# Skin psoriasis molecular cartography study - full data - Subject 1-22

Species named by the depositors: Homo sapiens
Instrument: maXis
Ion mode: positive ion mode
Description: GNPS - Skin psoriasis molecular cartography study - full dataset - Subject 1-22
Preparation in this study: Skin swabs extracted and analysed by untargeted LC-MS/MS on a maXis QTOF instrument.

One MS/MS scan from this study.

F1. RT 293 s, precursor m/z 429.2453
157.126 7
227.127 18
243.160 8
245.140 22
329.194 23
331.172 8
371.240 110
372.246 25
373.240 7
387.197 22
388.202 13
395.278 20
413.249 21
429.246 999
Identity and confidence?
Likely formula C20H38O8 ([M+Na]+, ion C20H38NaO8+). This ion alone may not settle the call. Confidence 0.92.
Peak assignments: 243.160 = C13H23O4+ loss of C7H15NaO4 | 245.140 = C12H21O5+ loss of C8H17NaO3 | 331.172 = C14H28NaO7+ loss of C6H10O | 387.197 = C17H32NaO8+ loss of C3H6 | 429.246 = precursor
